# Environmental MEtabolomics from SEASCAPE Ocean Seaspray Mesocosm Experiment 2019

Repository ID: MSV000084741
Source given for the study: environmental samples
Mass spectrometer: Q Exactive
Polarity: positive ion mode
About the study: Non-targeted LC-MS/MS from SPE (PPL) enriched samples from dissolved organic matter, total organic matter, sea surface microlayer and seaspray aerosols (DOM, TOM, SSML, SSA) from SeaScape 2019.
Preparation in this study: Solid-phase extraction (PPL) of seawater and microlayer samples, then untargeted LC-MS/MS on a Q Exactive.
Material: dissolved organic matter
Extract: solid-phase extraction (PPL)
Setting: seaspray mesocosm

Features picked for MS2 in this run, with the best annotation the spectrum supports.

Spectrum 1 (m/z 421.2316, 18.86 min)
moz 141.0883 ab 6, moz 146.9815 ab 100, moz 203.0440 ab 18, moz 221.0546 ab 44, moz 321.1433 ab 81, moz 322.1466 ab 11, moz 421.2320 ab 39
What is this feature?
Likely formula C18H39O7P ([M+Na]+, ion C18H39NaO7P+). Likely class: Organic phosphoric acids and derivatives.
Assigned peaks: 421.2320 precursor; 321.1433 C12H27NaO6P+; 221.0546 C6H15NaO5P+; 203.0440 C6H13NaO4P+; 146.9815 C2H5NaO4P+; 141.0883 C6H14NaO2+
Ranked candidates for C18H39O7P [M+Na]+: Tri(butoxyethyl)phosphate, CCCCOCCOP(=O)(OCCOCCCC)OCCOCCCC: 17%; something else: 83%

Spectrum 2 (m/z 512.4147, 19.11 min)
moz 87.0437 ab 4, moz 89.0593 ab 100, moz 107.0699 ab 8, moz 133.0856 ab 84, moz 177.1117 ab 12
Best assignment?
Level 3: related to the [M+NH4]+ ion of Polidocanol, CCCCCCCCCCCCOCCOCCOCCOCCOCCOCCOCCOCCOCCO, with -C4H8O2 (-88.0524 Da). 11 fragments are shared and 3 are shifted. Likely C26H54O8, observed as [M+NH4]+. The scaffold is a hypothesis.
Assigned peaks: 177.1117 C8H17O4+; 133.0856 C6H13O3+; 107.0699 C4H11O3+; 89.0593 C4H9O2+; 87.0437 C4H7O2+

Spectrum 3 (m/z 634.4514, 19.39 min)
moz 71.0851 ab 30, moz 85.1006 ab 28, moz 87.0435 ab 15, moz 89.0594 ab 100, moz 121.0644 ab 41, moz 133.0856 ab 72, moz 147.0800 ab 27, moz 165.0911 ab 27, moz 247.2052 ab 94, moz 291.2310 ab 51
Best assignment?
Level 2: Nonoxynol-9 | C33H60O10 | [M+NH4]+ | CCCCCCCCCc1ccc(OCCOCCOCCOCCOCCOCCOCCOCCOCCO)cc1. (Phenol ethers).
Assigned peaks: 291.2310 C19H31O2+; 247.2052 C17H27O+; 165.0911 C10H13O2+; 147.0800 C10H11O+; 133.0856 C6H13O3+; 121.0644 C8H9O+; 89.0594 C4H9O2+; 87.0435 C4H7O2+; 85.1006 C6H13+; 71.0851 C5H11+

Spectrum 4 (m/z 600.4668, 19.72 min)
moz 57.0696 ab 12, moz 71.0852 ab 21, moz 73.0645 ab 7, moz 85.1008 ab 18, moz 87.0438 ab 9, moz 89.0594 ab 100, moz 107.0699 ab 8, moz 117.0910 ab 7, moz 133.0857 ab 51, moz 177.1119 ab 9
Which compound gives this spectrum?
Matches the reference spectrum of Polidocanol. Formula C30H62O10, ion [M+NH4]+, structure CCCCCCCCCCCCOCCOCCOCCOCCOCCOCCOCCOCCOCCO. The spectrum does not place double bonds or branches. Belongs to Organooxygen compounds.
Assigned peaks: 177.1119 C8H17O4+; 133.0857 C6H13O3+; 117.0910 C6H13O2+; 107.0699 C4H11O3+; 89.0594 C4H9O2+; 87.0438 C4H7O2+; 85.1008 C6H13+; 73.0645 C4H9O+; 71.0852 C5H11+; 57.0696 C4H9+

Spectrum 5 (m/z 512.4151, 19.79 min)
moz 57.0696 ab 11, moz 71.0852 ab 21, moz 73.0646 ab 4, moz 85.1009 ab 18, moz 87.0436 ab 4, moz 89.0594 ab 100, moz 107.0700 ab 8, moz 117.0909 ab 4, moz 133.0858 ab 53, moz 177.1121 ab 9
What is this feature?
Likely formula C26H54O8 ([M+NH4]+, ion C26H58NO8+). Likely class: Organooxygen compounds.
Assigned peaks: 177.1121 C8H17O4+; 133.0858 C6H13O3+; 117.0909 C6H13O2+; 107.0700 C4H11O3+; 89.0594 C4H9O2+; 87.0436 C4H7O2+; 85.1009 C6H13+; 71.0852 C5H11+; 57.0696 C4H9+
Ranked candidates for C26H54O8 [M+NH4]+: Dodecylheptaglycol, CCCCCCCCCCCCOCCOCCOCCOCCOCCOCCOCCO: 53%; something else: 47%

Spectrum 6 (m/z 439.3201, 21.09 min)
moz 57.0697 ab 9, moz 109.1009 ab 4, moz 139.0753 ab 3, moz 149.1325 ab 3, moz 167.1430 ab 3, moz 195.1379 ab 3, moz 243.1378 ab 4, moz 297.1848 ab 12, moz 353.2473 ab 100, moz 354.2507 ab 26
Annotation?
The ion is C29H43O3+.
Assigned peaks: 353.2473 C24H33O2+ (loss of C5H10O); 297.1848 C20H25O2+; 109.1009 C8H13+; 57.0697 C4H9+

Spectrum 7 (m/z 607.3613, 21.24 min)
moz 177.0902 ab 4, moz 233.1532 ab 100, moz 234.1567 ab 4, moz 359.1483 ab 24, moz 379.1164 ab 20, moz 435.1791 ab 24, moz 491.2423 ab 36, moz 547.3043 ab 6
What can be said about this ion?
No confident match or formula.

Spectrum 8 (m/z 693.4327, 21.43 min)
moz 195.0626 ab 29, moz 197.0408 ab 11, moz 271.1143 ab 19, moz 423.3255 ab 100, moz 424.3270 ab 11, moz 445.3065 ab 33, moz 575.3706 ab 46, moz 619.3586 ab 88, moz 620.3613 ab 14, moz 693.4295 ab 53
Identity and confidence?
No confident match or formula.

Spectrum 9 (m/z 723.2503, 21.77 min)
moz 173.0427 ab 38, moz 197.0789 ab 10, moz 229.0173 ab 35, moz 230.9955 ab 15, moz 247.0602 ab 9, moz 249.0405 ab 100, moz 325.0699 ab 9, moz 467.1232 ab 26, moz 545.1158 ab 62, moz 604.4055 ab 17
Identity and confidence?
No annotation.

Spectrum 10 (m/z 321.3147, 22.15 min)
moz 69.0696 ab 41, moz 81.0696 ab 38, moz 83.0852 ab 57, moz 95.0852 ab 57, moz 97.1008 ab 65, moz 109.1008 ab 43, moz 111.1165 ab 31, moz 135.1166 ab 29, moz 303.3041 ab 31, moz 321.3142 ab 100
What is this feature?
The ion is C22H41O+. Likely class: Fatty Acyls.
Assigned peaks: 321.3142 precursor; 303.3041 C22H39+ (loss of H2O); 135.1166 C10H15+; 111.1165 C8H15+; 109.1008 C8H13+; 97.1008 C7H13+; 95.0852 C7H11+; 83.0852 C6H11+; 81.0696 C6H9+; 69.0696 C5H9+

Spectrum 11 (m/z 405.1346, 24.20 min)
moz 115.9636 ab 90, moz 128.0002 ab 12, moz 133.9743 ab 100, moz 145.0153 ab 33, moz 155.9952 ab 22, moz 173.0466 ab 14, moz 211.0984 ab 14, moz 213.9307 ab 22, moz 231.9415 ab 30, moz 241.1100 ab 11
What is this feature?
No confident match or formula.

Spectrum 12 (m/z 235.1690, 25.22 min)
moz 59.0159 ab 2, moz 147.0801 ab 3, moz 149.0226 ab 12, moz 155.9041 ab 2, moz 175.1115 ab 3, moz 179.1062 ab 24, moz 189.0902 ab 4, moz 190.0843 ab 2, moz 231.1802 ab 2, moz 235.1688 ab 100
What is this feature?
The ion is C15H23O2+.
Assigned peaks: 235.1688 precursor; 179.1062 C11H15O2+ (loss of C4H8); 175.1115 C12H15O+ (loss of C3H8O); 147.0801 C10H11O+ (loss of C5H12O)

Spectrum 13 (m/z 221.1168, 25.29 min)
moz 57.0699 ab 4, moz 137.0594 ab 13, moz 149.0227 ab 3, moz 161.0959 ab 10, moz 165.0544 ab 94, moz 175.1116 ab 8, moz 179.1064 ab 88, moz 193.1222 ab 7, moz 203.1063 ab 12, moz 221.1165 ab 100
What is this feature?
The ion is C13H17O3+.
Assigned peaks: 221.1165 precursor; 203.1063 C13H15O2+ (loss of H2O); 193.1222 C12H17O2+ (loss of CO); 179.1064 C11H15O2+ (loss of C2H2O); 175.1116 C12H15O+ (loss of CH2O2); 165.0544 C9H9O3+ (loss of C4H8); 161.0959 C11H13O+ (loss of C2H4O2); 137.0594 C8H9O2+ (loss of C5H8O); 57.0699 C4H9+

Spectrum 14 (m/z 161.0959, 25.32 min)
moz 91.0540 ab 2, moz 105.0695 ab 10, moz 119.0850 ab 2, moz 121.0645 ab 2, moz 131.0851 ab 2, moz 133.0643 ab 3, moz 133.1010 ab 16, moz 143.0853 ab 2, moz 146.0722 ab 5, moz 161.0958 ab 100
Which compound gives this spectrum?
The ion is C11H13O+.
Assigned peaks: 161.0958 precursor; 146.0722 C10H10O+•; 143.0853 C11H11+ (loss of H2O); 133.1010 C10H13+ (loss of CO); 133.0643 C9H9O+ (loss of C2H4); 131.0851 C10H11+ (loss of CH2O); 121.0645 C8H9O+ (loss of C3H4); 119.0850 C9H11+ (loss of C2H2O); 105.0695 C8H9+ (loss of C3H4O); 91.0540 C7H7+ (loss of C4H6O)

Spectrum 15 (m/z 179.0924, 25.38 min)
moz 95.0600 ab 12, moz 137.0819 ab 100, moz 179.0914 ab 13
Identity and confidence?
The ion is C8H11N4O+.
Assigned peaks: 179.0914 precursor; 137.0819 C6H9N4+ (loss of C2H2O); 95.0600 C5H7N2+ (loss of C3H4N2O)

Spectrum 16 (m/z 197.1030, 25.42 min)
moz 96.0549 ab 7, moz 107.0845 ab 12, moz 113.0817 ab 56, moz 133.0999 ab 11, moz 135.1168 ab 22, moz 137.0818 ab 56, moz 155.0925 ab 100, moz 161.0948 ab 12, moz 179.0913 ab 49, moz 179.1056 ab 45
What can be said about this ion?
Likely formula C8H12N4O2 ([M+H]+, ion C8H13N4O2+).
Assigned peaks: 179.0913 C8H11N4O+ (loss of H2O); 155.0925 C6H11N4O+ (loss of C2H2O); 137.0818 C6H9N4+ (loss of C2H4O2); 113.0817 C4H9N4+ (loss of C4H4O2); 96.0549 C4H6N3+

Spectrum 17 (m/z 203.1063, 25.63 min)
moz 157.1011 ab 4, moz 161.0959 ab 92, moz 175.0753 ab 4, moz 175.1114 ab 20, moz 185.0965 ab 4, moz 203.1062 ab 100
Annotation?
The ion is C13H15O2+.
Assigned peaks: 203.1062 precursor; 185.0965 C13H13O+ (loss of H2O); 175.1114 C12H15O+ (loss of CO); 175.0753 C11H11O2+ (loss of C2H4); 161.0959 C11H13O+ (loss of C2H2O)
